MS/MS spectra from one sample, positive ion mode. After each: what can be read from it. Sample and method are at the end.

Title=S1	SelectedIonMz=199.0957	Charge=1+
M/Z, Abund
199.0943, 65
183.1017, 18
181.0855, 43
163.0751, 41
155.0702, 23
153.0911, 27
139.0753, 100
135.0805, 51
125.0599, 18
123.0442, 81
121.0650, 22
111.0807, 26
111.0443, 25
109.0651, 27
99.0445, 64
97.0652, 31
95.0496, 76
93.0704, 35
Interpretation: No annotation. It comes off at 0.8 min.

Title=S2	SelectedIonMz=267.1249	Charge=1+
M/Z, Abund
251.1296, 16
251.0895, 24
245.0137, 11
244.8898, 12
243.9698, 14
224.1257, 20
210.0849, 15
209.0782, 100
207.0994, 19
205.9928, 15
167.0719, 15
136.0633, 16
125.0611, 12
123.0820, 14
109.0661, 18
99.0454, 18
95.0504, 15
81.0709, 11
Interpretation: Unassigned. It comes off at 0.8 min.

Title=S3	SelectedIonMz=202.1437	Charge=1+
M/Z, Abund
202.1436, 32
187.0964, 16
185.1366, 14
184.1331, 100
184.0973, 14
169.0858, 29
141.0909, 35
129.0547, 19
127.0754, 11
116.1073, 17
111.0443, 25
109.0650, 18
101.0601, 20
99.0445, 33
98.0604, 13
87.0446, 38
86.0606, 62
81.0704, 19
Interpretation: C10H20NO3+; most likely C10H19NO3 as [M+H]+. No structure assigned. Confidence 0.96. It comes off at 0.8 min.
Fragment ions: 81.0704 = C6H9+ (loss of C4H11NO3); 86.0606 = C4H8NO+ (loss of C6H12O2); 87.0446 = C4H7O2+ (loss of C6H13NO); 98.0604 = C5H8NO+ (loss of C5H12O2); 99.0445 = C5H7O2+ (loss of C5H13NO); 101.0601 = C5H9O2+ (loss of C5H11NO); 109.0650 = C7H9O+ (loss of C3H11NO2); 111.0443 = C6H7O2+ (loss of C4H13NO); 116.1073 = C6H14NO+ (loss of C4H6O2); 127.0754 = C7H11O2+ (loss of C3H9NO); 129.0547 = C6H9O3+ (loss of C4H11N); 141.0909 = C8H13O2+ (loss of C2H7NO); 184.1331 = C10H18NO2+ (loss of H2O); 202.1436 = C10H20NO3+ (precursor)

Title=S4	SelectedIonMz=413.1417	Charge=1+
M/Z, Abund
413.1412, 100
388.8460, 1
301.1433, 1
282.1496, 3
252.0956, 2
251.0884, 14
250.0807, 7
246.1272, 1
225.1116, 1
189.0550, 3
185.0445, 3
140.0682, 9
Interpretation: C17H26NaO10+; most likely C17H26O10 as [M+Na]+. No structure assigned. Confidence 0.98. It comes off at 0.9 min.
Fragment ions: 185.0445 = C8H9O5+; 189.0550 = C11H9O3+; 225.1116 = C12H17O4+ (loss of C5H9NaO6); 250.0807 = C11H15NaO5+•; 251.0884 = C11H16NaO5+ (loss of C6H10O5); 413.1412 = C17H26NaO10+ (precursor)
Structure candidates for C17H26O10 [M+Na]+, most likely first: 48% COc1cc(CC(O)CO)cc(OC)c1OC1OC(CO)C(O)C(O)C1O; 52% none of these

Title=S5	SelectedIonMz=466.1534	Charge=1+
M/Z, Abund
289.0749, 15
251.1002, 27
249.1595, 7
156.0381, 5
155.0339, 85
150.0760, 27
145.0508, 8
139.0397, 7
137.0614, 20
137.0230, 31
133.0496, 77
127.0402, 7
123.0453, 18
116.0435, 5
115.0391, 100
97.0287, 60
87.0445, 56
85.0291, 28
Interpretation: Ion formula C18H28NO13+; adduct and structure open. Confidence 1.00. It comes off at 0.9 min.
Fragment ions: 85.0291 = C4H5O2+; 87.0445 = C4H7O2+; 97.0287 = C5H5O2+; 115.0391 = C5H7O3+; 133.0496 = C5H9O4+; 137.0230 = C7H5O3+; 139.0397 = C7H7O3+; 150.0760 = C5H12NO4+; 155.0339 = C7H7O4+

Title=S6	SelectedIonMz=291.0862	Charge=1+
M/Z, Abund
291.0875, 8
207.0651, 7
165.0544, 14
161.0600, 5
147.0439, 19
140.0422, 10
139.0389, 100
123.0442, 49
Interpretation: Putatively epicatechin (C15H14O6, [M+H]+): Oc1cc(O)c2c(c1)OC(c1ccc(O)c(O)c1)C(O)C2 Alternative with the same formula: 3`,4,4`,5,7-Pentahydroxyflavan (Oc1cc(O)c2c(c1)OC(c1ccc(O)c(O)c1)CC2O). Belongs to Flavonoids. It comes off at 0.9 min.
Fragment ions: 123.0442 = C7H7O2+ (loss of C8H8O4); 139.0389 = C7H7O3+ (loss of C8H8O3); 147.0439 = C9H7O2+ (loss of C6H8O4); 161.0600 = C10H9O2+ (loss of C5H6O4); 165.0544 = C9H9O3+ (loss of C6H6O3); 207.0651 = C11H11O4+ (loss of C4H4O2); 291.0875 = C15H15O6+ (precursor)

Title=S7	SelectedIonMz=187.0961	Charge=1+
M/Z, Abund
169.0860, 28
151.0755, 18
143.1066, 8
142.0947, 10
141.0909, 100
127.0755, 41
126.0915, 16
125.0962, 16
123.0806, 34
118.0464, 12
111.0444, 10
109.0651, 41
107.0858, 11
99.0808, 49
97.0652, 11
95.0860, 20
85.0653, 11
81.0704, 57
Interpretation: Ion formula C9H15O4+; adduct and structure open. Confidence 1.00. It comes off at 0.9 min.
Fragment ions: 81.0704 = C6H9+ (loss of C3H6O4); 85.0653 = C5H9O+ (loss of C4H6O3); 95.0860 = C7H11+ (loss of C2H4O4); 97.0652 = C6H9O+ (loss of C3H6O3); 99.0808 = C6H11O+ (loss of C3H4O3); 107.0858 = C8H11+ (loss of CH4O4); 109.0651 = C7H9O+ (loss of C2H6O3); 111.0444 = C6H7O2+ (loss of C3H8O2); 127.0755 = C7H11O2+ (loss of C2H4O2); 141.0909 = C8H13O2+ (loss of CH2O2); 143.1066 = C8H15O2+ (loss of CO2); 151.0755 = C9H11O2+ (loss of 2 H2O); 169.0860 = C9H13O3+ (loss of H2O)

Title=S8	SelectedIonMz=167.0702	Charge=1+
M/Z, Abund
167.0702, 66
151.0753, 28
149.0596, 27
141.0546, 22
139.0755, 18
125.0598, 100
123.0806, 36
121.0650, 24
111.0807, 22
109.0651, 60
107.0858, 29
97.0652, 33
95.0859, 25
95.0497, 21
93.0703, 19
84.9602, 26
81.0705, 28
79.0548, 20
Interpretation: Formula only (level 4): ion C9H11O3+; adduct uncertain. It comes off at 1.0 min.
Fragment ions: 79.0548 = C6H7+ (loss of C3H4O3); 81.0705 = C6H9+ (loss of C3H2O3); 93.0703 = C7H9+ (loss of C2H2O3); 95.0497 = C6H7O+ (loss of C3H4O2); 95.0859 = C7H11+ (loss of C2O3); 97.0652 = C6H9O+ (loss of C3H2O2); 109.0651 = C7H9O+ (loss of C2H2O2); 111.0807 = C7H11O+ (loss of C2O2); 121.0650 = C8H9O+ (loss of CH2O2); 125.0598 = C7H9O2+ (loss of C2H2O); 139.0755 = C8H11O2+ (loss of CO); 141.0546 = C7H9O3+ (loss of C2H2); 149.0596 = C9H9O2+ (loss of H2O); 167.0702 = C9H11O3+ (precursor)

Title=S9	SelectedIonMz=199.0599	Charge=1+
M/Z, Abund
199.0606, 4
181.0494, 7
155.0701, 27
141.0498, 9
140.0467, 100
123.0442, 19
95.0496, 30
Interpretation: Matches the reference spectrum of Syringic acid. Formula C9H10O5, ion [M+H]+, structure COc1cc(C(=O)O)cc(OC)c1O. Regioisomers cannot be ruled out by MS2. (Benzenoids > Benzene and substituted derivatives). It comes off at 1.0 min.
Fragment ions: 95.0496 = C6H7O+ (loss of C3H4O4); 123.0442 = C7H7O2+ (loss of C2H4O3); 140.0467 = C7H8O3+•; 155.0701 = C8H11O3+ (loss of CO2); 181.0494 = C9H9O4+ (loss of H2O); 199.0606 = C9H11O5+ (precursor)

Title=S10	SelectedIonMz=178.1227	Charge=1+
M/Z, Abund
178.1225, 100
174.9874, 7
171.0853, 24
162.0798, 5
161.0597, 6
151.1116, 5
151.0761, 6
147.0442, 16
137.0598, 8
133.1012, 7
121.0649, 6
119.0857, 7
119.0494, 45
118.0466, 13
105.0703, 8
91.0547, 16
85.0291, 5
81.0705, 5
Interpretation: Ion formula C11H16NO+; adduct and structure open. Confidence 0.96. It comes off at 1.0 min.
Fragment ions: 81.0705 = C6H9+ (loss of C5H7NO); 91.0547 = C7H7+ (loss of C4H9NO); 105.0703 = C8H9+ (loss of C3H7NO); 119.0494 = C8H7O+ (loss of C3H9N); 119.0857 = C9H11+ (loss of C2H5NO); 121.0649 = C8H9O+ (loss of C3H7N); 133.1012 = C10H13+ (loss of CH3NO); 151.1116 = C10H15O+ (loss of HCN); 178.1225 = C11H16NO+ (precursor)

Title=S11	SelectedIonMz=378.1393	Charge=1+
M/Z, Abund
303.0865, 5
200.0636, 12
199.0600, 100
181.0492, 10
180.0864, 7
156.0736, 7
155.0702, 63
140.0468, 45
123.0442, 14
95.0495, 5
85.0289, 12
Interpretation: [M+NH4]+ of C15H20O10: Glucosyringic acid, COc1cc(C(=O)O)cc(OC)c1OC1OC(CO)C(O)C(O)C1O, or an isomer much like it. Class: Tannins. Confidence 0.94. It comes off at 1.0 min.
Fragment ions: 85.0289 = C4H5O2+; 95.0495 = C6H7O+; 123.0442 = C7H7O2+; 140.0468 = C7H8O3+•; 155.0702 = C8H11O3+; 180.0864 = C6H14NO5+ (loss of C9H10O5); 181.0492 = C9H9O4+ (loss of C6H15NO6); 199.0600 = C9H11O5+ (loss of C6H13NO5)
Structure candidates for C15H20O10 [M+NH4]+, most likely first: 40% Glucosyringic acid, COc1cc(C(=O)O)cc(OC)c1OC1OC(CO)C(O)C(O)C1O; 12% Benzoic acid + 1O, 2MeO, O-Hex, COc1cc(C(=O)OC2OC(CO)C(O)C(O)C2O)cc(OC)c1O; 48% none of these

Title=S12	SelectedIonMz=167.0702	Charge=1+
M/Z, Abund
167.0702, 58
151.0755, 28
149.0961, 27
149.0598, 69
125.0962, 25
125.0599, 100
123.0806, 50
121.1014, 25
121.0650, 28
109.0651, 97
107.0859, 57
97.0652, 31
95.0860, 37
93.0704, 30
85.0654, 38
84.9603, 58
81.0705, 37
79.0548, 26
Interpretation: Ion formula C9H11O3+; adduct and structure open. Confidence 1.00. It comes off at 1.1 min.
Fragment ions: 79.0548 = C6H7+ (loss of C3H4O3); 81.0705 = C6H9+ (loss of C3H2O3); 85.0654 = C5H9O+ (loss of C4H2O2); 93.0704 = C7H9+ (loss of C2H2O3); 95.0860 = C7H11+ (loss of C2O3); 97.0652 = C6H9O+ (loss of C3H2O2); 109.0651 = C7H9O+ (loss of C2H2O2); 121.0650 = C8H9O+ (loss of CH2O2); 125.0599 = C7H9O2+ (loss of C2H2O); 149.0598 = C9H9O2+ (loss of H2O); 167.0702 = C9H11O3+ (precursor)

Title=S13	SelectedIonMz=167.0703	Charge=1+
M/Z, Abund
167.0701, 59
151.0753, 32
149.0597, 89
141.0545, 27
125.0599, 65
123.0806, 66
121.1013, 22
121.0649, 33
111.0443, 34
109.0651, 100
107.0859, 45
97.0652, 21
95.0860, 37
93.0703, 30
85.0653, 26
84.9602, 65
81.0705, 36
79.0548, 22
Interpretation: Ion formula C9H11O3+; adduct and structure open. Confidence 1.00. It comes off at 1.1 min.
Fragment ions: 79.0548 = C6H7+ (loss of C3H4O3); 81.0705 = C6H9+ (loss of C3H2O3); 85.0653 = C5H9O+ (loss of C4H2O2); 93.0703 = C7H9+ (loss of C2H2O3); 95.0860 = C7H11+ (loss of C2O3); 97.0652 = C6H9O+ (loss of C3H2O2); 109.0651 = C7H9O+ (loss of C2H2O2); 111.0443 = C6H7O2+ (loss of C3H4O); 121.0649 = C8H9O+ (loss of CH2O2); 125.0599 = C7H9O2+ (loss of C2H2O); 141.0545 = C7H9O3+ (loss of C2H2); 149.0597 = C9H9O2+ (loss of H2O); 167.0701 = C9H11O3+ (precursor)

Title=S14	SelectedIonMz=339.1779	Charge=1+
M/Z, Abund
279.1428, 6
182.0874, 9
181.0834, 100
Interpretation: Not annotated. It comes off at 1.2 min.

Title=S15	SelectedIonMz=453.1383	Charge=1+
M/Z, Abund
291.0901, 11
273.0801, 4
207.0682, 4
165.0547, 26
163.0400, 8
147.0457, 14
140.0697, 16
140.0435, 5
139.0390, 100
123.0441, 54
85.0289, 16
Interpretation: C21H25O11+; most likely C21H24O11 as [M+H]+. No structure assigned. Class: Flavonoids. Confidence 0.98. It comes off at 1.2 min.
Fragment ions: 85.0289 = C4H5O2+; 123.0441 = C7H7O2+; 139.0390 = C7H7O3+; 163.0400 = C9H7O3+; 165.0547 = C9H9O3+
Structure candidates for C21H24O11 [M+H]+, most likely first: 50% Catechin 7-O-glucopyranoside, OCC1OC(Oc2cc(O)c3c(c2)OC(c2ccc(O)c(O)c2)C(O)C3)C(O)C(O)C1O; 17% Catechin-5-O-glucoside, OCC1OC(Oc2cc(O)cc3c2CC(O)C(c2ccc(O)c(O)c2)O3)C(O)C(O)C1O; 7% Catechin 4'-O-glucopyranoside, OCC1OC(Oc2ccc(C3Oc4cc(O)cc(O)c4CC3O)cc2O)C(O)C(O)C1O; 5% Catechin 3'-glucoside, OCC1OC(Oc2cc(C3Oc4cc(O)cc(O)c4CC3O)ccc2O)C(O)C(O)C1O; 21% none of these

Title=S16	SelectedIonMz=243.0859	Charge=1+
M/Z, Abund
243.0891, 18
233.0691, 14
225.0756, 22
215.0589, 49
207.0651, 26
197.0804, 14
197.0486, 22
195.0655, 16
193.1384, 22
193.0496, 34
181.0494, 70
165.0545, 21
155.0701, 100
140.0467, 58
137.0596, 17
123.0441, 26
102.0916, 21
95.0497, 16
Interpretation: C11H15O6+; most likely C11H14O6 as [M+H]+. No structure assigned. Class: Organooxygen compounds. Confidence 0.96. It comes off at 1.2 min.
Fragment ions: 95.0497 = C6H7O+ (loss of C5H8O5); 123.0441 = C7H7O2+ (loss of C4H8O4); 137.0596 = C8H9O2+ (loss of C3H6O4); 140.0467 = C7H8O3+•; 155.0701 = C8H11O3+ (loss of C3H4O3); 165.0545 = C9H9O3+ (loss of C2H6O3); 181.0494 = C9H9O4+ (loss of C2H6O2); 193.0496 = C10H9O4+ (loss of CH6O2); 195.0655 = C10H11O4+ (loss of CH4O2); 197.0804 = C10H13O4+ (loss of CH2O2); 207.0651 = C11H11O4+ (loss of 2 H2O); 225.0756 = C11H13O5+ (loss of H2O); 243.0891 = C11H15O6+ (precursor)
Structure candidates for C11H14O6 [M+H]+, most likely first: 48% 2,3-dihydroxy-1-(4-hydroxy-3,5-dimethoxyphenyl)propan-1-one, COc1cc(C(=O)C(O)CO)cc(OC)c1O; 4% methyl 2-hydroxy-2-(4-hydroxy-3,5-dimethoxyphenyl)acetate, COC(=O)C(O)c1cc(OC)c(O)c(OC)c1; 48% none of these

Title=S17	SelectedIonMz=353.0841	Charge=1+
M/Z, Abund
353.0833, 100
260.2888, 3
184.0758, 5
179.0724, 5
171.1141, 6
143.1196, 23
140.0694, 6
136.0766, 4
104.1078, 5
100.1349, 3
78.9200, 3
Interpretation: Unassigned. It comes off at 1.3 min.

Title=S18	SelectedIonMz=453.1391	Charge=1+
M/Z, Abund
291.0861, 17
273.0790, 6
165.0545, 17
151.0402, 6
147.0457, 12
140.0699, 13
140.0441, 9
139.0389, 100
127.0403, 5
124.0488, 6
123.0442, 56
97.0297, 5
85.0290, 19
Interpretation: C21H25O11+; most likely C21H24O11 as [M+H]+. No structure assigned. Class: Flavonoids. Confidence 0.98. It comes off at 1.3 min.
Fragment ions: 85.0290 = C4H5O2+; 123.0442 = C7H7O2+; 139.0389 = C7H7O3+; 165.0545 = C9H9O3+; 291.0861 = C15H15O6+ (loss of C6H10O5)
Structure candidates for C21H24O11 [M+H]+, most likely first: 50% Catechin 7-O-glucopyranoside, OCC1OC(Oc2cc(O)c3c(c2)OC(c2ccc(O)c(O)c2)C(O)C3)C(O)C(O)C1O; 17% Catechin-5-O-glucoside, OCC1OC(Oc2cc(O)cc3c2CC(O)C(c2ccc(O)c(O)c2)O3)C(O)C(O)C1O; 7% Catechin 4'-O-glucopyranoside, OCC1OC(Oc2ccc(C3Oc4cc(O)cc(O)c4CC3O)cc2O)C(O)C(O)C1O; 5% Catechin 3'-glucoside, OCC1OC(Oc2cc(C3Oc4cc(O)cc(O)c4CC3O)ccc2O)C(O)C(O)C1O; 21% none of these

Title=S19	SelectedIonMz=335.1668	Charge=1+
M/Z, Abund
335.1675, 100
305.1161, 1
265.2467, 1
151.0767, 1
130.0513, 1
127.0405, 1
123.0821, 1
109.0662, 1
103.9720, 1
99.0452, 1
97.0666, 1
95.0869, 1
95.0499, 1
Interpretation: No annotation. It comes off at 1.3 min.

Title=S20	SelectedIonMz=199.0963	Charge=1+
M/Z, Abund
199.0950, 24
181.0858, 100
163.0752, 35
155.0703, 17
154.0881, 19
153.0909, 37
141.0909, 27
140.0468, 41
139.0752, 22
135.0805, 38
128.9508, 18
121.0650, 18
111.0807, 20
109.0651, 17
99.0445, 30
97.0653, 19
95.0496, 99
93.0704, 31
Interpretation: Ion formula C10H15O4+; adduct and structure open. Confidence 1.00. It comes off at 1.3 min.
Fragment ions: 93.0704 = C7H9+ (loss of C3H6O4); 95.0496 = C6H7O+ (loss of C4H8O3); 97.0653 = C6H9O+ (loss of C4H6O3); 99.0445 = C5H7O2+ (loss of C5H8O2); 109.0651 = C7H9O+ (loss of C3H6O3); 111.0807 = C7H11O+ (loss of C3H4O3); 121.0650 = C8H9O+ (loss of C2H6O3); 139.0752 = C8H11O2+ (loss of C2H4O2); 140.0468 = C7H8O3+•; 141.0909 = C8H13O2+ (loss of C2H2O2); 153.0909 = C9H13O2+ (loss of CH2O2); 155.0703 = C8H11O3+ (loss of C2H4O); 163.0752 = C10H11O2+ (loss of 2 H2O); 181.0858 = C10H13O3+ (loss of H2O); 199.0950 = C10H15O4+ (precursor)

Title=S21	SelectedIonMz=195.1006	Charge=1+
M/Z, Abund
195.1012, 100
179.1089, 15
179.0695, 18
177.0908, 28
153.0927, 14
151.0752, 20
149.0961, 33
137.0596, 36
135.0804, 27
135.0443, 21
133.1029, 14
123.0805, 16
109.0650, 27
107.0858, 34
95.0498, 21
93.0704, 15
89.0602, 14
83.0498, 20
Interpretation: C11H15O3+; most likely C11H14O3 as [M+H]+. No structure assigned. Confidence 0.96. It comes off at 1.3 min.
Fragment ions: 83.0498 = C5H7O+ (loss of C6H8O2); 93.0704 = C7H9+ (loss of C4H6O3); 95.0498 = C6H7O+ (loss of C5H8O2); 107.0858 = C8H11+ (loss of C3H4O3); 109.0650 = C7H9O+ (loss of C4H6O2); 135.0443 = C8H7O2+ (loss of C3H8O); 137.0596 = C8H9O2+ (loss of C3H6O); 149.0961 = C10H13O+ (loss of CH2O2); 151.0752 = C9H11O2+ (loss of C2H4O); 177.0908 = C11H13O2+ (loss of H2O); 179.0695 = C10H11O3+ (loss of CH4); 195.1012 = C11H15O3+ (precursor)

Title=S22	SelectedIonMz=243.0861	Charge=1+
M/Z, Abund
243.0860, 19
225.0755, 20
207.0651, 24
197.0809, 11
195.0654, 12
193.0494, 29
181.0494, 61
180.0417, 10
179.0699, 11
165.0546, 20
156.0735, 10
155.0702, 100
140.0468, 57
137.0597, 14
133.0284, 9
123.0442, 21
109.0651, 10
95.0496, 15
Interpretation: C11H15O6+; most likely C11H14O6 as [M+H]+. No structure assigned. Class: Organooxygen compounds. Confidence 0.98. It comes off at 1.3 min.
Fragment ions: 95.0496 = C6H7O+ (loss of C5H8O5); 109.0651 = C7H9O+ (loss of C4H6O5); 123.0442 = C7H7O2+ (loss of C4H8O4); 133.0284 = C8H5O2+ (loss of C3H10O4); 137.0597 = C8H9O2+ (loss of C3H6O4); 140.0468 = C7H8O3+•; 155.0702 = C8H11O3+ (loss of C3H4O3); 165.0546 = C9H9O3+ (loss of C2H6O3); 179.0699 = C10H11O3+ (loss of CH2O2 + H2O); 180.0417 = C9H8O4+•; 181.0494 = C9H9O4+ (loss of C2H6O2); 193.0494 = C10H9O4+ (loss of CH6O2); 195.0654 = C10H11O4+ (loss of CH4O2); 197.0809 = C10H13O4+ (loss of CH2O2); 207.0651 = C11H11O4+ (loss of 2 H2O); 225.0755 = C11H13O5+ (loss of H2O); 243.0860 = C11H15O6+ (precursor)
Structure candidates for C11H14O6 [M+H]+, most likely first: 48% 2,3-dihydroxy-1-(4-hydroxy-3,5-dimethoxyphenyl)propan-1-one, COc1cc(C(=O)C(O)CO)cc(OC)c1O; 4% methyl 2-hydroxy-2-(4-hydroxy-3,5-dimethoxyphenyl)acetate, COC(=O)C(O)c1cc(OC)c(O)c(OC)c1; 48% none of these

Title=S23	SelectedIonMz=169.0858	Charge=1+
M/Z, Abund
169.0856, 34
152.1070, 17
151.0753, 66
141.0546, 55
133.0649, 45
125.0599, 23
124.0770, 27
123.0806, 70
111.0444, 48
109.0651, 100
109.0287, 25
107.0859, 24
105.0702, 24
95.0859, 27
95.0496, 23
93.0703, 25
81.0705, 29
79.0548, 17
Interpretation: Ion formula C9H13O3+; adduct and structure open. Confidence 1.00. It comes off at 1.4 min.
Fragment ions: 79.0548 = C6H7+ (loss of C3H6O3); 81.0705 = C6H9+ (loss of C3H4O3); 93.0703 = C7H9+ (loss of C2H4O3); 95.0496 = C6H7O+ (loss of C3H6O2); 95.0859 = C7H11+ (loss of C2H2O3); 105.0702 = C8H9+ (loss of CH2O2 + H2O); 107.0859 = C8H11+ (loss of CH2O3); 109.0287 = C6H5O2+ (loss of C3H8O); 109.0651 = C7H9O+ (loss of C2H4O2); 111.0444 = C6H7O2+ (loss of C3H6O); 125.0599 = C7H9O2+ (loss of C2H4O); 133.0649 = C9H9O+ (loss of 2 H2O); 141.0546 = C7H9O3+ (loss of C2H4); 151.0753 = C9H11O2+ (loss of H2O); 169.0856 = C9H13O3+ (precursor)

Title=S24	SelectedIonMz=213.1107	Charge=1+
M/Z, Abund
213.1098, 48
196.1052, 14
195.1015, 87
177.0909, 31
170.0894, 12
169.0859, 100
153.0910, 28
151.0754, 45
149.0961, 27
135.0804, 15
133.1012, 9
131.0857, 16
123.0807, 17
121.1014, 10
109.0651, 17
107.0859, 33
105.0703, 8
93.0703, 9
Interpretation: C11H17O4+; most likely C11H16O4 as [M+H]+. No structure assigned. Confidence 0.94. It comes off at 1.4 min.
Fragment ions: 93.0703 = C7H9+ (loss of C4H8O4); 105.0703 = C8H9+ (loss of C3H8O4); 107.0859 = C8H11+ (loss of C3H6O4); 109.0651 = C7H9O+ (loss of C4H8O3); 131.0857 = C10H11+ (loss of CH6O4); 133.1012 = C10H13+ (loss of CH4O4); 149.0961 = C10H13O+ (loss of CH2O2 + H2O); 151.0754 = C9H11O2+ (loss of C2H6O2); 153.0910 = C9H13O2+ (loss of C2H4O2); 169.0859 = C9H13O3+ (loss of C2H4O); 177.0909 = C11H13O2+ (loss of 2 H2O); 195.1015 = C11H15O3+ (loss of H2O); 213.1098 = C11H17O4+ (precursor)
Structure candidates for C11H16O4 [M+H]+, most likely first: 14% Piterrione D, CC(=O)CCC1=C(CC(C)O)C(=O)OC1; 4% 6,7-dihydroxy-2-propyl-2,4-octadien-4-olide, CCCC1=CC(=CC(O)C(C)O)OC1=O; 82% none of these

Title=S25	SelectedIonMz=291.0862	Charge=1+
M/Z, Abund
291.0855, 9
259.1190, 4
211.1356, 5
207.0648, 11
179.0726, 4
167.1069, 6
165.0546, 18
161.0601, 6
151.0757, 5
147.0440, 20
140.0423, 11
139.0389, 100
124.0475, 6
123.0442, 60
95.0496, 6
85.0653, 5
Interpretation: Neutral formula C15H14O6 ([M+H]+); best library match epicatechin, SMILES Oc1ccc(C2Oc3cc(O)cc(O)c3CC2O)cc1O. Could also be 3`,4,4`,5,7-Pentahydroxyflavan (Oc1cc(O)c2c(c1)OC(c1ccc(O)c(O)c1)CC2O). (Flavonoids). It comes off at 1.4 min.
Fragment ions: 95.0496 = C6H7O+ (loss of C9H8O5); 123.0442 = C7H7O2+ (loss of C8H8O4); 139.0389 = C7H7O3+ (loss of C8H8O3); 147.0440 = C9H7O2+ (loss of C6H8O4); 161.0601 = C10H9O2+ (loss of C5H6O4); 165.0546 = C9H9O3+ (loss of C6H6O3); 207.0648 = C11H11O4+ (loss of C4H4O2); 291.0855 = C15H15O6+ (precursor)

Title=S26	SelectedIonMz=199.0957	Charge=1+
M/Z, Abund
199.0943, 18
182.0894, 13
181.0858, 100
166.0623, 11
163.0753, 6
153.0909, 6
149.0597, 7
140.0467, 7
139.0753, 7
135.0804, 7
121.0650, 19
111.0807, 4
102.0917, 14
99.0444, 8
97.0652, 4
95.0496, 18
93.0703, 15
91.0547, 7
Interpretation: Ion formula C10H15O4+; adduct and structure open. Confidence 1.00. It comes off at 1.4 min.
Fragment ions: 91.0547 = C7H7+ (loss of C3H8O4); 93.0703 = C7H9+ (loss of C3H6O4); 95.0496 = C6H7O+ (loss of C4H8O3); 97.0652 = C6H9O+ (loss of C4H6O3); 99.0444 = C5H7O2+ (loss of C5H8O2); 111.0807 = C7H11O+ (loss of C3H4O3); 121.0650 = C8H9O+ (loss of C2H6O3); 139.0753 = C8H11O2+ (loss of C2H4O2); 149.0597 = C9H9O2+ (loss of CH6O2); 153.0909 = C9H13O2+ (loss of CH2O2); 163.0753 = C10H11O2+ (loss of 2 H2O); 166.0623 = C9H10O3+•; 181.0858 = C10H13O3+ (loss of H2O); 199.0943 = C10H15O4+ (precursor)

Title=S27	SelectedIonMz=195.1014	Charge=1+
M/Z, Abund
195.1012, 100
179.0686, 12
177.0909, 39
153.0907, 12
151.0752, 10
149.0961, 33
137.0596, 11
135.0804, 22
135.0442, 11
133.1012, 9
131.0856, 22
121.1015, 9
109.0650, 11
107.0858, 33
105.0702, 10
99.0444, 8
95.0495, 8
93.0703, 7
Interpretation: Ion formula C11H15O3+; adduct and structure open. Confidence 1.00. It comes off at 1.4 min.
Fragment ions: 93.0703 = C7H9+ (loss of C4H6O3); 95.0495 = C6H7O+ (loss of C5H8O2); 99.0444 = C5H7O2+ (loss of C6H8O); 105.0702 = C8H9+ (loss of C3H6O3); 107.0858 = C8H11+ (loss of C3H4O3); 109.0650 = C7H9O+ (loss of C4H6O2); 131.0856 = C10H11+ (loss of CH2O2 + H2O); 133.1012 = C10H13+ (loss of CH2O3); 135.0442 = C8H7O2+ (loss of C3H8O); 137.0596 = C8H9O2+ (loss of C3H6O); 149.0961 = C10H13O+ (loss of CH2O2); 151.0752 = C9H11O2+ (loss of C2H4O); 153.0907 = C9H13O2+ (loss of C2H2O); 177.0909 = C11H13O2+ (loss of H2O); 195.1012 = C11H15O3+ (precursor)

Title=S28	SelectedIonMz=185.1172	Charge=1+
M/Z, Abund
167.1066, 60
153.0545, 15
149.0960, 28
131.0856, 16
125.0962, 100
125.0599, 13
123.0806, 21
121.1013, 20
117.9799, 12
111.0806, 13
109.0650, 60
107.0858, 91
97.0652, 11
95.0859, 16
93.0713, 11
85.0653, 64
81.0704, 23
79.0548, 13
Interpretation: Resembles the [M+H]+ spectrum of 6-[(2Z)-pent-2-en-1-yl]oxan-2-one (CCC=CCC1CCCC(=O)O1, m/z 169.1223); the precursor differs by +O. That gives C10H16O3 ([M+H]+). The formula is firmer than the structure. It comes off at 1.4 min.
Fragment ions: 79.0548 = C6H7+ (loss of C4H10O3); 81.0704 = C6H9+ (loss of C4H8O3); 85.0653 = C5H9O+ (loss of C5H8O2); 95.0859 = C7H11+ (loss of C3H6O3); 97.0652 = C6H9O+ (loss of C4H8O2); 107.0858 = C8H11+ (loss of C2H6O3); 109.0650 = C7H9O+ (loss of C3H8O2); 111.0806 = C7H11O+ (loss of C3H6O2); 125.0599 = C7H9O2+ (loss of C3H8O); 149.0960 = C10H13O+ (loss of 2 H2O); 167.1066 = C10H15O2+ (loss of H2O)

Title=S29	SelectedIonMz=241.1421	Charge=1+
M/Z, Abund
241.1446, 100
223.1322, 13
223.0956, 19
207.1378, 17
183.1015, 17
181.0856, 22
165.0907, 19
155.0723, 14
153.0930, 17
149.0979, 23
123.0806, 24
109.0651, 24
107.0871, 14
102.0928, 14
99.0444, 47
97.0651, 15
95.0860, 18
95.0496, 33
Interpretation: Ion formula C13H21O4+; adduct and structure open. Confidence 0.99. It comes off at 1.5 min.
Fragment ions: 95.0496 = C6H7O+ (loss of C7H14O3); 95.0860 = C7H11+ (loss of C6H10O4); 97.0651 = C6H9O+ (loss of C7H12O3); 99.0444 = C5H7O2+ (loss of C8H14O2); 109.0651 = C7H9O+ (loss of C6H12O3); 165.0907 = C10H13O2+ (loss of C3H8O2); 181.0856 = C10H13O3+ (loss of C3H8O); 183.1015 = C10H15O3+ (loss of C3H6O); 223.1322 = C13H19O3+ (loss of H2O); 241.1446 = C13H21O4+ (precursor)
Structure candidates for C13H20O4 [M+H]+, most likely first: 9% tridecane-2,5,8,11-tetrone, CCC(=O)CCC(=O)CCC(=O)CCC(C)=O; 6% tridecane-2,5,8,12-tetrone, CC(=O)CCCC(=O)CCC(=O)CCC(C)=O; 6% tridecane-2,5,9,12-tetrone, CC(=O)CCC(=O)CCCC(=O)CCC(C)=O; 79% none of these

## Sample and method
Source given for the study: drinking fountain
Acquired on: Q Exactive
Preparation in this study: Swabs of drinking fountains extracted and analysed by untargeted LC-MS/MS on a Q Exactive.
Setting: public drinking fountain
Material: drinking fountain swab
Dataset: Wide MS Course Human Habitat Group 5
Keywords: Metabolomics, Meta-metabolimcs
MassIVE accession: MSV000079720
